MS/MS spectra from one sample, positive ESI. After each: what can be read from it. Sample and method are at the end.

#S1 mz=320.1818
60.045 5 C2H6NO+
86.096 25 C5H12N+
87.055 7 C3H7N2O+
120.066 6 C4H10NO3+
128.107 6 C7H14NO+
173.129 100 C8H17N2O2+
174.132 9
201.124 20 C9H17N2O3+
302.171 3
What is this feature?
C13H26N3O6+; most likely C13H25N3O6 as [M+H]+. No structure assigned. Likely class: Polypeptides. Confidence 0.98. RT 58 s.
Possible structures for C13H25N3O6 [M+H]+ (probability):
  Ser-Ile-Thr, CCC(C)C(NC(=O)C(N)CO)C(=O)NC(C(=O)O)C(C)O (0.43)
  Ser-Leu-Thr, CC(C)CC(NC(=O)C(N)CO)C(=O)NC(C(=O)O)C(C)O (0.07)
  something else (0.50)

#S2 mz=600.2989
72.081 61 C4H10N+
84.081 44 C5H10N+
129.103 100 C6H13N2O+
148.061 12 C5H10NO4+
185.056 8
203.067 14 C7H11N2O5+
214.119 10 C9H16N3O3+
222.124 28 C11H16N3O2+
228.050 17 C9H10NO6+
240.134 58 C11H18N3O3+
241.138 9
245.077 24 C9H13N2O6+
256.165 10 C12H22N3O3+
262.103 27 C9H16N3O6+
321.192 40
339.203 34
351.167 9
600.298 27 precursor
Which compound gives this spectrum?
C25H42N7O10+; most likely C25H41N7O10 as [M+H]+. No structure assigned. Likely class: Peptidomimetics. Confidence 0.93. RT 75 s.
Possible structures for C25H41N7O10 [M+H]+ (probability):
  CC(C)C(NC(=O)C(CCCCN)NC(=O)C1CCC(=O)N1)C(=O)NC(CC(N)=O)C(=O)NC(CCC(=O)O)C(=O)O (in silico) (0.18)
  something else (0.82)

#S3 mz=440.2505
70.065 40 C4H8N+
130.050 5 C5H8NO3+
147.077 31 C5H11N2O3+
169.134 13 C9H17N2O+
197.129 4
227.103 6 C10H15N2O4+
244.129 100 C10H18N3O4+
245.133 10
Identity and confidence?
C20H34N5O6+; most likely C20H33N5O6 as [M+H]+. No structure assigned. Likely class: Polypeptides. Confidence 1.00. RT 66 s.
Possible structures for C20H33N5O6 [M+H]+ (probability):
  CC(C)C(NC(=O)C1CCCN1)C(=O)N1CCCC1C(=O)NC(CCC(N)=O)C(=O)O (in silico) (0.22)
  something else (0.78)

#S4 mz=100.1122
55.055 36 C4H7+
60.045 45
83.086 100 C6H11+
84.089 7
100.112 36 precursor
What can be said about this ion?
The ion is C6H14N+. Confidence 1.00. RT 52 s.

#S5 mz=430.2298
70.065 48 C4H8N+
86.097 37 C5H12N+
183.113 5 C9H15N2O2+
185.093 4
203.103 100 C8H15N2O4+
204.107 10
211.108 4
228.135 8 C10H18N3O3+
Identity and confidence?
C18H32N5O7+; most likely C18H31N5O7 as [M+H]+. No structure assigned. Likely class: Polypeptides. Confidence 1.00. RT 53 s.
Possible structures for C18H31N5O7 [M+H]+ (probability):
  CCC(C)C(N)C(=O)NC(CC(N)=O)C(=O)N1CCCC1C(=O)NC(CO)C(=O)O (in silico) (0.14)
  something else (0.86)

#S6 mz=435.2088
60.045 25 C2H6NO+
72.081 15 C4H10N+
84.044 14 C4H6NO+
98.060 13 C5H8NO+
102.055 73 C4H8NO2+
116.071 36 C5H10NO2+
118.086 23 C5H12NO2+
143.082 27 C6H11N2O2+
161.092 30 C6H13N2O3+
171.077 100 C7H11N2O3+
183.113 66 C9H15N2O2+
189.087 25 C7H13N2O4+
203.103 8 C8H15N2O4+
229.118 94 C10H17N2O4+
247.130 16 C10H19N2O5+
300.119 32 C12H18N3O6+
318.128 7
338.169 8
Annotation?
C17H31N4O9+; most likely C17H30N4O9 as [M+H]+. No structure assigned. Likely class: Polypeptides. Confidence 0.98. RT 68 s.
Possible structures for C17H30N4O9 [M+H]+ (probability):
  CC(C)C(NC(=O)C(CCC(=O)O)NC(=O)C(NC(=O)C(N)CO)C(C)O)C(=O)O (in silico) (0.13)
  something else (0.87)

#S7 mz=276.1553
60.045 10 C2H6NO+
70.065 10 C4H8N+
72.081 8 C4H10N+
84.045 7 C4H6NO+
84.081 10 C5H10N+
86.096 39 C5H12N+
87.055 7 C3H7N2O+
128.107 5 C7H14NO+
129.103 5 C6H13N2O+
143.118 7 C7H15N2O+
173.129 100 C8H17N2O2+
174.132 7
193.931 12
201.124 18 C9H17N2O3+
206.082 6
211.941 11
236.101 16
244.089 8
Annotation?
C11H22N3O5+; most likely C11H21N3O5 as [M+H]+. No structure assigned. Confidence 0.96. RT 56 s.

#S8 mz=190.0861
79.054 14 C6H7+
93.070 5 C7H9+
103.054 97 C8H7+
104.058 8
107.049 78 C7H7O+
108.053 6
120.081 7 C8H10N+
121.065 6 C8H9O+
131.050 100 C9H7O+
132.053 10
144.081 4 C10H10N+
149.060 34 C9H9O2+
190.087 6 precursor
Identity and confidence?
The ion is C11H12NO2+. Confidence 1.00. RT 63 s.

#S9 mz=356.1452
70.065 100 C4H8N+
71.069 4
84.044 32 C4H6NO+
102.055 36 C4H8NO2+
130.050 19 C5H8NO3+
148.061 61 C5H10NO4+
181.097 75 C9H13N2O2+
182.101 8
209.092 50 C10H13N2O3+
210.096 5
245.113 4
Annotation?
C15H22N3O7+; most likely C15H21N3O7 as [M+H]+. No structure assigned. Likely class: Polypeptides. Confidence 0.93. RT 75 s.
Possible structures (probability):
  O=C(O)CCC(NC(=O)C1CCCN1C(=O)C1CCC(=O)N1)C(=O)O as [M+H]+ (in silico) (0.18)
  Glu-Pro-Glu, NC(CCC(=O)O)C(=O)N1CCCC1C(=O)NC(CCC(=O)O)C(=O)O as [M+H-H2O]+ (0.04)
  something else (0.78)

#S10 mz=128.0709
55.055 6 C4H7+
65.061 9
69.070 7 C5H9+
70.065 7 C4H8N+
82.065 100 C5H8N+
83.069 4
84.045 3
84.081 5 C5H10N+
86.007 4
86.060 11 C4H8NO+
86.097 4
88.076 41
100.076 8 C5H10NO+
101.107 4
110.060 4 C6H8NO+
128.071 82 precursor
Which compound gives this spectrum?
C6H10NO2+; most likely C6H9NO2 as [M+H]+. No structure assigned. Likely class: Carboxylic acids and derivatives. Confidence 0.82. RT 56 s.
Possible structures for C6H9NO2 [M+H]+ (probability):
  2,3,4,5-tetrahydropyridine-2-carboxylic acid, O=C(O)C1CCCC=N1 (0.11)
  4-methyl-2,3-dihydro-1H-pyrrole-2-carboxylic acid, CC1=CNC(C(=O)O)C1 (0.06)
  something else (0.83)

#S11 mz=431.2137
60.045 4
70.065 100 C4H8N+
71.069 3
72.081 15 C4H10N+
98.060 3
148.061 8 C5H10NO4+
157.097 15 C7H13N2O2+
169.134 26 C9H17N2O+
185.093 24 C8H13N2O3+
197.129 20 C10H17N2O2+
217.082 11 C8H13N2O5+
235.093 25 C8H15N2O6+
332.145 42 C13H22N3O7+
333.149 7
431.214 34 precursor
What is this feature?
C18H31N4O8+; most likely C18H30N4O8 as [M+H]+. No structure assigned. Likely class: Polypeptides. Confidence 1.00. RT 57 s.
Possible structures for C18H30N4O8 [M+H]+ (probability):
  CC(C)C(N)C(=O)N1CCCC1C(=O)NC(CO)C(=O)NC(CCC(=O)O)C(=O)O (in silico) (0.20)
  something else (0.80)

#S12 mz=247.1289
69.070 12 C5H9+
70.065 18 C4H8N+
72.081 10 C4H10N+
84.044 8 C4H6NO+
86.097 100 C5H12N+
88.039 40 C3H6NO2+
118.087 10
132.102 58 C6H14NO2+
141.103 29 C7H13N2O+
156.102 10 C8H14NO2+
166.087 26 C9H12NO2+
183.113 29 C9H15N2O2+
187.108 16 C8H15N2O3+
201.124 74 C9H17N2O3+
202.127 10
212.092 22 C10H14NO4+
229.118 19 C10H17N2O4+
247.129 17 precursor
Best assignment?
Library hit: aspartylleucine; C10H18N2O5; [M+H]+; CC(C)CC(NC(=O)C(N)CC(=O)O)C(=O)O. A positional isomer or stereoisomer could give the same spectrum. Compound class: Organic acids and derivatives > Carboxylic acids and derivatives. RT 74 s.

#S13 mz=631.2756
70.065 47 C4H8N+
74.024 4 C2H4NO2+
84.081 9 C5H10N+
129.103 22 C6H13N2O+
130.050 3
166.053 53 C5H12NO3S+
181.098 10 C9H13N2O2+
195.113 3
199.108 28 C9H15N2O3+
200.112 3
209.092 7 C10H13N2O3+
222.124 3
263.106 100 C10H19N2O4S+
264.110 10
631.277 4 precursor
Identity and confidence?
The ion is C26H43N6O10S+. Confidence 0.95. RT 55 s.

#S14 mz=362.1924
70.065 8 C4H8N+
72.081 14 C4H10N+
74.060 14 C3H8NO+
84.045 8 C4H6NO+
86.097 50 C5H12N+
101.071 17 C4H9N2O+
102.055 10 C4H8NO2+
120.066 8 C4H10NO3+
130.050 8 C5H8NO3+
142.123 9 C8H16NO+
148.061 17 C5H10NO4+
187.145 100 C9H19N2O2+
188.148 10
201.124 13 C9H17N2O3+
215.139 31 C10H19N2O3+
217.082 12 C8H13N2O5+
245.077 13 C9H13N2O6+
249.109 8 C9H17N2O6+
What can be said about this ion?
C15H28N3O7+; most likely C15H27N3O7 as [M+H]+. No structure assigned. Likely class: Polypeptides. Confidence 0.96. RT 59 s.
Possible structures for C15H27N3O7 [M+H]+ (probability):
  Leu-Thr-Glu, CC(C)CC(N)C(=O)NC(C(=O)NC(CCC(=O)O)C(=O)O)C(C)O (0.12)
  Ile-Thr-Glu, CCC(C)C(N)C(=O)NC(C(=O)NC(CCC(=O)O)C(=O)O)C(C)O (0.09)
  something else (0.79)

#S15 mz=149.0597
56.050 11
65.061 6
79.054 29 C6H7+
80.058 6
86.026 4
86.097 5
87.004 3
91.054 5 C7H7+
93.070 35 C7H9+
103.054 100 C8H7+
104.053 13
104.058 8
107.049 42 C7H7O+
108.053 9
121.065 23 C8H9O+
131.050 17 C9H7O+
133.032 9
149.060 13 precursor
Best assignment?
C9H9O2+; most likely C9H8O2 as [M+H]+. No structure assigned. Confidence 0.95. RT 64 s.

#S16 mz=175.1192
60.056 56
70.065 51 C4H8N+
74.024 4
86.097 8
87.100 5
88.022 3
88.039 8
106.992 8
116.071 46 C5H10NO2+
125.003 18
130.065 17
130.098 16 C5H12N3O+
134.045 9
157.108 6 C6H13N4O+
158.003 6
158.060 20
158.093 22 C6H12N3O2+
175.119 100 precursor
Which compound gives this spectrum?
C6H14N4O2, [M+H]+: Arginine or an isomer (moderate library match). N=C(N)NCCCC(N)C(=O)O. Class: Organic acids and derivatives > Carboxylic acids and derivatives. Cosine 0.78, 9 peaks. RT 73 s.

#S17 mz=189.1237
72.081 59 C4H10N+
75.027 5
84.045 21 C4H6NO+
84.081 43 C5H10N+
85.065 29 C5H9O+
86.097 36 C5H12N+
102.055 12 C4H8NO2+
102.092 51 C5H12NO+
118.086 95 C5H12NO2+
120.081 13
130.050 17 C5H8NO3+
143.118 33 C7H15N2O+
144.102 100 C7H14NO2+
148.061 21
148.097 21 C6H14NO3+
150.015 5
167.978 16
189.124 5 precursor
What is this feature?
C8H17N2O3+; most likely C8H16N2O3 as [M+H]+. No structure assigned. Likely class: Carboxylic acids and derivatives. Confidence 0.95. RT 60 s.

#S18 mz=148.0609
65.061 10
79.054 10
84.015 7
84.045 100 C4H6NO+
84.081 11
85.048 6
93.020 6
93.070 6
102.055 33 C4H8NO2+
103.054 17
107.049 14
130.050 36 C5H8NO3+
130.087 7
148.061 8 precursor
Identity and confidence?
C5H9NO4, seen as [M+H]+; assigned to glutamic acid, NC(CCC(=O)O)C(=O)O. Likely class: Carboxylic acids and derivatives. Confidence 0.93. RT 72 s.
Possible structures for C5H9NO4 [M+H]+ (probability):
  glutamic acid, NC(CCC(=O)O)C(=O)O (0.93)
  something else (0.07)

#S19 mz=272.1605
70.065 74 C4H8N+
72.081 6 C4H10N+
127.087 100 C6H11N2O+
128.090 7
155.082 61 C7H11N2O2+
156.085 5
215.139 22 C10H19N2O3+
255.134 4
272.160 13 precursor
Which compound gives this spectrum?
The ion is C12H22N3O4+. Likely class: Polypeptides. Confidence 1.00. RT 57 s.

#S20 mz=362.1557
72.081 41 C4H10N+
74.060 13 C3H8NO+
84.045 26 C4H6NO+
84.081 13 C5H10N+
86.097 100 C5H12N+
88.039 23 C3H6NO2+
102.055 24 C4H8NO2+
118.086 27 C5H12NO2+
142.123 16 C8H16NO+
148.061 32 C5H10NO4+
181.061 35 C8H9N2O3+
187.145 29 C9H19N2O2+
201.124 43 C9H17N2O3+
215.139 23 C10H19N2O3+
217.082 60 C8H13N2O5+
229.118 16 C10H17N2O4+
245.077 36 C9H13N2O6+
249.108 35 C9H17N2O6+
Identity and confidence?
C14H24N3O8+; most likely C14H23N3O8 as [M+H]+. No structure assigned. Confidence 0.97. RT 57 s.

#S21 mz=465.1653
56.050 4 C3H6N+
82.065 4 C5H8N+
84.045 13 C4H6NO+
102.055 10 C4H8NO2+
104.053 10 C4H10NS+
127.087 100 C6H11N2O+
128.090 6
134.045 36 C4H8NO4+
175.090 63 C7H15N2OS+
176.094 4
181.061 5 C8H9N2O3+
203.086 30
227.066 12 C9H11N2O5+
245.077 85 C9H13N2O6+
246.081 7
261.090 5 C10H17N2O4S+
263.088 19 C9H15N2O7+
332.127 6 C13H22N3O5S+
Annotation?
C17H29N4O9S+; most likely C17H28N4O9S as [M+H]+. No structure assigned. Likely class: Polypeptides. Confidence 0.97. RT 53 s.
Possible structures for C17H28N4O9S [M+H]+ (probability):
  CSCCC(NC(=O)C(C)N)C(=O)NC(CCC(=O)O)C(=O)NC(CC(=O)O)C(=O)O (in silico) (0.18)
  something else (0.82)

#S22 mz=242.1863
70.065 5 C4H8N+
84.081 14 C5H10N+
85.040 4 C3H5N2O+
86.097 14 C5H12N+
112.076 7 C6H10NO+
113.107 4
127.050 4
129.103 7 C6H13N2O+
141.103 22 C7H13N2O+
152.143 4 C10H18N+
197.165 20 C11H21N2O+
225.160 100 C12H21N2O2+
226.163 12
242.186 78 precursor
What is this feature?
C12H24N3O2+; most likely C12H23N3O2 as [M+H]+. No structure assigned. Confidence 0.74. RT 75 s.
Possible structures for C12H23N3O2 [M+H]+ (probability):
  3-(4-aminobutyl)-6-(2-methylpropyl)piperazine-2,5-dione, CC(C)CC1NC(=O)C(CCCCN)NC1=O (0.40)
  3-(4-aminobutyl)-6-[(2S)-butan-2-yl]piperazine-2,5-dione, CCC(C)C1NC(=O)C(CCCCN)NC1=O (in silico) (0.10)
  something else (0.50)

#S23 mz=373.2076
70.065 100 C4H8N+
72.081 64 C4H10N+
84.044 13 C4H6NO+
84.081 25 C5H10N+
86.097 44 C5H12N+
88.039 8 C3H6NO2+
102.055 8 C4H8NO2+
127.087 43 C6H11N2O+
129.103 25 C6H13N2O+
155.082 48 C7H11N2O2+
169.134 18 C9H17N2O+
171.113 30 C8H15N2O2+
175.108 8 C7H15N2O3+
197.129 18 C10H17N2O2+
199.109 18 C9H15N2O3+
254.150 14 C12H20N3O3+
272.161 13 C12H22N3O4+
373.207 25 precursor
Identity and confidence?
C16H29N4O6+; most likely C16H28N4O6 as [M+H]+. No structure assigned. Confidence 0.90. RT 59 s.

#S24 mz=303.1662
70.065 16 C4H8N+
72.081 9 C4H10N+
84.045 4
84.081 8 C5H10N+
86.097 84 C5H12N+
110.072 6 C5H8N3+
118.086 6 C5H12NO2+
129.102 10 C6H13N2O+
133.061 14 C4H9N2O3+
134.045 3
143.118 100 C7H15N2O+
157.133 20 C8H17N2O+
159.077 6 C6H11N2O3+
171.113 22 C8H15N2O2+
185.129 11 C9H17N2O2+
201.124 67 C9H17N2O3+
202.127 7
229.118 11 C10H17N2O4+
Best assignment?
C12H23N4O5+; most likely C12H22N4O5 as [M+H]+. No structure assigned. Likely class: Polypeptides. Confidence 1.00. RT 58 s.

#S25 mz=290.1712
70.065 7 C4H8N+
72.081 7 C4H10N+
74.060 8 C3H8NO+
81.034 9 C5H5O+
84.081 8 C5H10N+
86.097 61 C5H12N+
112.051 50 C4H6N3O+
120.066 20 C4H10NO3+
136.062 37
143.118 100 C7H15N2O+
144.122 5
152.057 8
171.113 24 C8H15N2O2+
173.129 13 C8H17N2O2+
181.097 20 C9H13N2O2+
215.139 5 C10H19N2O3+
245.094 8
272.160 17 C12H22N3O4+
What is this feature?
C12H24N3O5+; most likely C12H23N3O5 as [M+H]+. No structure assigned. Confidence 0.94. RT 72 s.

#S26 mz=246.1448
69.070 21 C5H9+
70.065 22 C4H8N+
72.081 18 C4H10N+
84.044 18 C4H6NO+
84.081 17 C5H10N+
86.097 53 C5H12N+
87.055 60 C3H7N2O+
110.024 15 C5H4NO2+
110.072 17 C5H8N3+
118.087 16 C5H12NO2+
132.102 22 C6H14NO2+
141.103 47 C7H13N2O+
166.086 100 C9H12NO2+
183.113 40 C9H15N2O2+
187.108 46 C8H15N2O3+
200.140 31 C9H18N3O2+
212.092 92
229.118 54 C10H17N2O4+
Identity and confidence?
C10H20N3O4+; most likely C10H19N3O4 as [M+H]+. No structure assigned. Likely class: Carboxylic acids and derivatives. Confidence 0.96. RT 70 s.
Possible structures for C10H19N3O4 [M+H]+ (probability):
  Asparaginyl-Isoleucine, CCC(C)C(NC(=O)C(N)CC(N)=O)C(=O)O (0.18)
  Asn-Leu, CC(C)CC(NC(=O)C(N)CC(N)=O)C(=O)O (0.04)
  something else (0.78)

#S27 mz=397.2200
75.056 4 C2H7N2O+
86.096 9 C5H12N+
110.071 100 C5H8N3+
111.075 5
138.067 5 C6H8N3O+
143.118 18 C7H15N2O+
156.077 6 C6H10N3O2+
181.109 4
209.104 15 C9H13N4O2+
227.114 58 C9H15N4O3+
228.118 5
245.140 4
290.161 16 C14H20N5O2+
308.172 14 C14H22N5O3+
362.182 4 C17H24N5O4+
397.219 17 precursor
Identity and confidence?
C17H29N6O5+; most likely C17H28N6O5 as [M+H]+. No structure assigned. Likely class: Polypeptides. Confidence 1.00. RT 55 s.
Possible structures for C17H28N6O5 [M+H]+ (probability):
  CC(C)CC(NC(=O)CN)C(=O)NC(Cc1cnc[nH]1)C(=O)NC(C)C(=O)O (in silico) (0.12)
  CCC(C)C(NC(=O)CN)C(=O)NC(Cc1cnc[nH]1)C(=O)NC(C)C(=O)O (in silico) (0.10)
  something else (0.78)

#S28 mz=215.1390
70.065 16 C4H8N+ pyrrolinium (proline/pyrrolidine immonium)
72.081 50 C4H10N+ valine immonium
86.097 5 C5H12N+
116.071 100 C5H10NO2+ (*N1CCCC1C(=O)O)
117.074 5
215.139 15 precursor
What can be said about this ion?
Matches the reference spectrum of Valylproline. Formula C10H18N2O3, ion [M+H]+, structure CC(C)C(N)C(=O)N1CCCC1C(=O)O. (Organic acids and derivatives > Carboxylic acids and derivatives). RT 67 s.

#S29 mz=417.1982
70.065 63 C4H8N+
72.081 6 C4H10N+
75.056 10 C2H7N2O+
86.097 14 C5H12N+
169.061 10 C7H9N2O3+
186.088 21 C7H12N3O3+
187.108 20 C8H15N2O3+
203.103 100 C8H15N2O4+
204.107 8
233.149 6 C10H21N2O4+
Annotation?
C17H29N4O8+; most likely C17H28N4O8 as [M+H]+. No structure assigned. Likely class: Polypeptides. Confidence 0.92. RT 60 s.
Possible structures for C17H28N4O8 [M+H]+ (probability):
  CC(C)C(NC(=O)C(N)CC(=O)O)C(=O)N1CCCC1C(=O)NC(CO)C(=O)O (in silico) (0.16)
  something else (0.84)

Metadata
Species: Staphylococcus aureus
Mass spectrometer: Q Exactive
Preparation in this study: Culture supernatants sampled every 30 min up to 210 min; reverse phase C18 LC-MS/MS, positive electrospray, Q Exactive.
Medium: RPMI + 10% LB
Method: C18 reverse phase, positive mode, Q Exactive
Time: 210 min
Material: culture supernatant
Dataset: U01 ReDU-MS2 Staphylococcus Aureus USA300 Orbitrap Tandem MS
